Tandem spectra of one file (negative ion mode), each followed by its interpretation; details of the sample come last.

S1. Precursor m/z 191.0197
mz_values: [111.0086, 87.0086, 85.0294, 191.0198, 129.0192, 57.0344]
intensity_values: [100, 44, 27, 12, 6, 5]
[M-H]-, C6H8O7, O=C(O)CC(O)(CC(=O)O)C(=O)O, Citric acid [level 2]. Energy setting: 27.5.
Peak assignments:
57.0344 C3H5O-
85.0294 C4H5O2-
87.0086 C3H3O3-
111.0086 C5H3O3-
129.0192 C5H5O4-
191.0198 C6H7O7- (precursor)

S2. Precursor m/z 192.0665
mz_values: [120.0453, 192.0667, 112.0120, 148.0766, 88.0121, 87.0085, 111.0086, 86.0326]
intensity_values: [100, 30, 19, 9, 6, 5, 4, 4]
C10H10NO3-; most likely C10H11NO3 as [M-H]-. No structure assigned. (p = 1.00). Energy setting: 27.5.
Possible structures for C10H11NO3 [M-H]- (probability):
Betamipron, O=C(O)CCNC(=O)c1ccccc1, p=0.22
N-Benzoyl-DL-alanine, CC(NC(=O)c1ccccc1)C(=O)O, p=0.04
not listed, p=0.74
Peak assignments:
87.0085 C3H3O3-
111.0086 C5H3O3-
120.0453 C7H6NO-
148.0766 C9H10NO-
192.0667 C10H10NO3- (precursor)

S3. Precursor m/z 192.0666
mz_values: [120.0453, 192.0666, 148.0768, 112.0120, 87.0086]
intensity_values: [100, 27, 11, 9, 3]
C10H10NO3-; most likely C10H11NO3 as [M-H]-. No structure assigned. (p = 1.00). Energy setting: 27.5.
Possible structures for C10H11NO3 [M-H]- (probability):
Betamipron, O=C(O)CCNC(=O)c1ccccc1, p=0.22
N-Benzoyl-DL-alanine, CC(NC(=O)c1ccccc1)C(=O)O, p=0.04
not listed, p=0.74
Peak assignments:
120.0453 C7H6NO-
148.0768 C9H10NO-
192.0666 C10H10NO3- (precursor)

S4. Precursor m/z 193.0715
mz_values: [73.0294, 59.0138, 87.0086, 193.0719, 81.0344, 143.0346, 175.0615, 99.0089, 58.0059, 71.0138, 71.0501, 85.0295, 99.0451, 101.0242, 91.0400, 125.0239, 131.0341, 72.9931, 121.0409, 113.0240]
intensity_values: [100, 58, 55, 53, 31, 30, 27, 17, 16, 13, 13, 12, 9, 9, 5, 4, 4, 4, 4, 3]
C7H13O6-; most likely C7H14O6 as [M-H]-. No structure assigned. (p = 0.96). Energy setting: 27.5.
Peak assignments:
59.0138 C2H3O2-
71.0138 C3H3O2-
71.0501 C4H7O-
73.0294 C3H5O2-
81.0344 C5H5O-
85.0295 C4H5O2-
87.0086 C3H3O3-
91.0400 C3H7O3-
99.0089 C4H3O3-
99.0451 C5H7O2-
101.0242 C4H5O3-
125.0239 C6H5O3-
143.0346 C6H7O4-
175.0615 C7H11O5-
193.0719 C7H13O6- (precursor)

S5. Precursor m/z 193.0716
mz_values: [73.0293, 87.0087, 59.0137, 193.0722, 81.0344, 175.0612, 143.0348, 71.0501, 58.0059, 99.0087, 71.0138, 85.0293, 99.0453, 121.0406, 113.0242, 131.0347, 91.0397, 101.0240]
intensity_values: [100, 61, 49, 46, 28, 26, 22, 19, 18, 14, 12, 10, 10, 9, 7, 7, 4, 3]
C7H13O6-; most likely C7H14O6 as [M-H]-. No structure assigned. (p = 0.96). Energy setting: 27.5.
Peak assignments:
59.0137 C2H3O2-
71.0138 C3H3O2-
71.0501 C4H7O-
73.0293 C3H5O2-
81.0344 C5H5O-
85.0293 C4H5O2-
87.0087 C3H3O3-
91.0397 C3H7O3-
99.0087 C4H3O3-
99.0453 C5H7O2-
113.0242 C5H5O3-
131.0347 C5H7O4-
143.0348 C6H7O4-
175.0612 C7H11O5-
193.0722 C7H13O6- (precursor)

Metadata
Study organism: Selaginella moellendorffii
Acquired on: Q Exactive
Project: Reference metabolome of Selaginella moellendorffii, several tissues, redundant spectra removed
